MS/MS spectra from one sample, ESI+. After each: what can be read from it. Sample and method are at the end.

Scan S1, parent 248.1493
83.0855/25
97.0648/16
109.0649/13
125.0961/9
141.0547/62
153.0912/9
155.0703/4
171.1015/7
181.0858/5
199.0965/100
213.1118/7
C11H22NO5+; most likely C11H18O5 as [M+NH4]+. No structure assigned. RT 12.3 min.
Assigned peaks: 83.0855 C6H11+ loss of C5H11NO5; 97.0648 C6H9O+ loss of C5H13NO4; 109.0649 C7H9O+ loss of C4H13NO4; 125.0961 C8H13O+ loss of C3H9NO4; 153.0912 C9H13O2+ loss of C2H9NO3; 155.0703 C8H11O3+ loss of C3H11NO2; 171.1015 C9H15O3+ loss of C2H7NO2; 181.0858 C10H13O3+ loss of CH9NO2; 199.0965 C10H15O4+ loss of CH7NO; 213.1118 C11H17O4+ loss of H2O + NH3

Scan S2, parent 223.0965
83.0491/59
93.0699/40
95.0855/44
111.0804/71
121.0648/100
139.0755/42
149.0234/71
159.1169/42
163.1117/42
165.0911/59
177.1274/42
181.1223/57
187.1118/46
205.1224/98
C12H15O4+; most likely C12H14O4 as [M+H]+. No structure assigned. RT 12.4 min.
Assigned peaks: 83.0491 C5H7O+ loss of C7H8O3; 93.0699 C7H9+ loss of C5H6O4; 95.0855 C7H11+ loss of C5H4O4; 111.0804 C7H11O+ loss of C5H4O3; 121.0648 C8H9O+ loss of C4H6O3; 139.0755 C8H11O2+ loss of C4H4O2; 149.0234 C8H5O3+ loss of C4H10O; 165.0911 C10H13O2+ loss of C2H2O2

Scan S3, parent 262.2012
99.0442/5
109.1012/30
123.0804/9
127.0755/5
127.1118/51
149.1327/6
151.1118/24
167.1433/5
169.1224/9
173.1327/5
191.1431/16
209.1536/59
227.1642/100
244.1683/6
C13H28NO4+; most likely C13H24O4 as [M+NH4]+. No structure assigned. RT 12.4 min.
Assigned peaks: 99.0442 C5H7O2+ loss of C8H21NO2; 109.1012 C8H13+ loss of C5H15NO4; 123.0804 C8H11O+ loss of C5H17NO3; 127.0755 C7H11O2+ loss of C6H17NO2; 127.1118 C8H15O+ loss of C5H13NO3; 149.1327 C11H17+ loss of C2H11NO4; 151.1118 C10H15O+ loss of C3H13NO3; 167.1433 C11H19O+ loss of C2H9NO3; 169.1224 C10H17O2+ loss of C3H11NO2; 173.1327 C13H17+ loss of H11NO4; 191.1431 C13H19O+ loss of H9NO3; 209.1536 C13H21O2+ loss of 2 H2O + NH3; 227.1642 C13H23O3+ loss of H2O + NH3
Candidates for C13H24O4 [M+NH4]+, with the chance of each: CC(=O)CCC(O)C1(C)CCC(C(C)(C)O)O1 (0.11); none of these (0.89)

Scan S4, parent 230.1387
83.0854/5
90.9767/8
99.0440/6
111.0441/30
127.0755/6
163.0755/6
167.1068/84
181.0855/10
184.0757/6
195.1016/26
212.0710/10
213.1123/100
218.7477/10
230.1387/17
The ion is C11H20NO4+. RT 12.5 min.
Assigned peaks: 83.0854 C6H11+ loss of C5H9NO4; 99.0440 C5H7O2+ loss of C6H13NO2; 111.0441 C6H7O2+ loss of C5H13NO2; 127.0755 C7H11O2+ loss of C4H9NO2; 163.0755 C10H11O2+ loss of CH9NO2; 167.1068 C10H15O2+ loss of CH5NO2; 181.0855 C10H13O3+ loss of CH7NO; 195.1016 C11H15O3+ loss of H2O + NH3; 213.1123 C11H17O4+ loss of NH3; 230.1387 precursor

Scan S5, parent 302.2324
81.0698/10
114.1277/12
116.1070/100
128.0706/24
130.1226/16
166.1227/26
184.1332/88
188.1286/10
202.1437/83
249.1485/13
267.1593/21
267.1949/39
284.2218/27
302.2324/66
The ion is C16H32NO4+. RT 12.5 min.
Assigned peaks: 81.0698 C6H9+; 114.1277 C7H16N+ loss of C9H16O4; 116.1070 C6H14NO+ loss of C10H18O3; 128.0706 C6H10NO2+ loss of C10H22O2; 130.1226 C7H16NO+ loss of C9H16O3; 166.1227 C10H16NO+ loss of C6H16O3; 184.1332 C10H18NO2+ loss of C6H14O2; 188.1286 C9H18NO3+ loss of C7H14O; 202.1437 C10H20NO3+ loss of C6H12O; 267.1949 C16H27O3+ loss of H2O + NH3; 284.2218 C16H30NO3+ loss of H2O; 302.2324 precursor

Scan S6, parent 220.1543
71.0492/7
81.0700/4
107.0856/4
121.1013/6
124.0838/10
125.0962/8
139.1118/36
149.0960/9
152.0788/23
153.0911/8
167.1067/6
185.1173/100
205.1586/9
C10H22NO4+; most likely C10H18O4 as [M+NH4]+. No structure assigned. RT 12.5 min.
Assigned peaks: 71.0492 C4H7O+ loss of C6H15NO3; 81.0700 C6H9+ loss of C4H13NO4; 107.0856 C8H11+ loss of C2H11NO4; 125.0962 C8H13O+ loss of C2H9NO3; 139.1118 C9H15O+ loss of CH7NO3; 149.0960 C10H13O+ loss of H9NO3; 153.0911 C9H13O2+ loss of CH9NO2; 167.1067 C10H15O2+ loss of 2 H2O + NH3; 185.1173 C10H17O3+ loss of H2O + NH3

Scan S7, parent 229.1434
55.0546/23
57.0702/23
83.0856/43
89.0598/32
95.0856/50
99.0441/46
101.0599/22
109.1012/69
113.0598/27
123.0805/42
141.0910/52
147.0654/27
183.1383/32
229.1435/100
C12H21O4+; most likely C12H20O4 as [M+H]+. No structure assigned. RT 12.5 min.
Assigned peaks: 55.0546 C4H7+ loss of C8H14O4; 57.0702 C4H9+ loss of C8H12O4; 83.0856 C6H11+ loss of C6H10O4; 89.0598 C4H9O2+ loss of C8H12O2; 95.0856 C7H11+ loss of C5H10O4; 99.0441 C5H7O2+ loss of C7H14O2; 101.0599 C5H9O2+ loss of C7H12O2; 109.1012 C8H13+ loss of C4H8O4; 113.0598 C6H9O2+ loss of C6H12O2; 123.0805 C8H11O+ loss of C4H10O3; 141.0910 C8H13O2+ loss of C4H8O2; 147.0654 C6H11O4+ loss of C6H10; 183.1383 C11H19O2+ loss of CH2O2; 229.1435 precursor

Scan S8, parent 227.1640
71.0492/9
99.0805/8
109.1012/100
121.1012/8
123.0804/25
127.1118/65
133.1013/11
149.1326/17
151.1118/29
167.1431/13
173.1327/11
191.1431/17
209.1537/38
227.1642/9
C13H23O3+; most likely C13H22O3 as [M+H]+. No structure assigned. RT 12.6 min.
Assigned peaks: 71.0492 C4H7O+ loss of C9H16O2; 99.0805 C6H11O+ loss of C7H12O2; 109.1012 C8H13+ loss of C5H10O3; 123.0804 C8H11O+ loss of C5H12O2; 127.1118 C8H15O+ loss of C5H8O2; 133.1013 C10H13+ loss of C3H10O3; 149.1326 C11H17+ loss of C2H6O3; 151.1118 C10H15O+ loss of C3H8O2; 167.1431 C11H19O+ loss of C2H4O2; 173.1327 C13H17+ loss of 3 H2O; 191.1431 C13H19O+ loss of 2 H2O; 209.1537 C13H21O2+ loss of H2O; 227.1642 precursor
Candidates for C13H22O3 [M+H]+, with the chance of each: 6,6-dimethyl-2,5,10-undecanetrione, CC(=O)CCCC(C)(C)C(=O)CCC(C)=O (0.16); none of these (0.84)

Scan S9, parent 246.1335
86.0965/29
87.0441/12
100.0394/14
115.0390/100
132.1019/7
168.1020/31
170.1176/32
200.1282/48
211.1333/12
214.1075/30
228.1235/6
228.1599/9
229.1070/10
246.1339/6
The ion is C11H20NO5+. Likely class: Carboxylic acids and derivatives. RT 12.6 min.
Assigned peaks: 86.0965 C5H12N+ loss of C6H8O5; 87.0441 C4H7O2+ loss of C7H13NO3; 100.0394 C4H6NO2+ loss of C7H14O3; 115.0390 C5H7O3+ loss of C6H13NO2; 132.1019 C6H14NO2+ loss of C5H6O3; 168.1020 C9H14NO2+ loss of C2H6O3; 170.1176 C9H16NO2+ loss of C2H4O3; 200.1282 C10H18NO3+ loss of CH2O2; 214.1075 C10H16NO4+ loss of CH4O; 228.1235 C11H18NO4+ loss of H2O; 229.1070 C11H17O5+ loss of NH3; 246.1339 precursor

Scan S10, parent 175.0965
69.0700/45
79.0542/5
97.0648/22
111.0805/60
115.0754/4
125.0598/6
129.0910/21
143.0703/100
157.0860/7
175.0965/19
The ion is C8H15O4+. RT 12.7 min.
Assigned peaks: 69.0700 C5H9+ loss of C3H6O4; 79.0542 C6H7+ loss of C2H8O4; 97.0648 C6H9O+ loss of C2H6O3; 111.0805 C7H11O+ loss of CH2O2 + H2O; 115.0754 C6H11O2+ loss of C2H4O2; 125.0598 C7H9O2+ loss of CH6O2; 129.0910 C7H13O2+ loss of CH2O2; 143.0703 C7H11O3+ loss of CH4O; 157.0860 C8H13O3+ loss of H2O; 175.0965 precursor

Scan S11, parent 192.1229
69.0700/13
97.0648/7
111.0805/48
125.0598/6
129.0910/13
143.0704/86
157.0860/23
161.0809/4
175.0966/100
The ion is C8H18NO4+. RT 12.7 min.
Assigned peaks: 69.0700 C5H9+ loss of C3H9NO4; 97.0648 C6H9O+ loss of C2H9NO3; 111.0805 C7H11O+ loss of CH7NO3; 125.0598 C7H9O2+ loss of CH9NO2; 129.0910 C7H13O2+ loss of CH5NO2; 143.0704 C7H11O3+ loss of CH7NO; 157.0860 C8H13O3+ loss of H2O + NH3; 161.0809 C7H13O4+ loss of CH5N; 175.0966 C8H15O4+ loss of NH3

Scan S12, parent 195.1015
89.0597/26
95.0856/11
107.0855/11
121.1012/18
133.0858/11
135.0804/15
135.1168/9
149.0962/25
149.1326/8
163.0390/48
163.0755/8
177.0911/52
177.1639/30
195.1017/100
The ion is C11H15O3+. RT 12.7 min.
Assigned peaks: 95.0856 C7H11+ loss of C4H4O3; 107.0855 C8H11+ loss of C3H4O3; 135.0804 C9H11O+ loss of C2H4O2; 149.0962 C10H13O+ loss of CH2O2; 163.0755 C10H11O2+ loss of CH4O; 177.0911 C11H13O2+ loss of H2O; 195.1017 precursor

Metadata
Listed for the study as a whole: Synechococcus, environmental samples
MS platform: Q Exactive HF
Study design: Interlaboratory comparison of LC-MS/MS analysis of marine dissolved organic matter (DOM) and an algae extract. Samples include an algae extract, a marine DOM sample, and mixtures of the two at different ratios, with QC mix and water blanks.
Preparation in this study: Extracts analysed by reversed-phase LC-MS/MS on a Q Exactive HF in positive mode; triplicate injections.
Method: positive mode LC-MS/MS, Q Exactive HF
Material: algae extract
Title: DOM Interlab-LCMS 2021 - Lab24
Keywords: InterLab Study, DOM
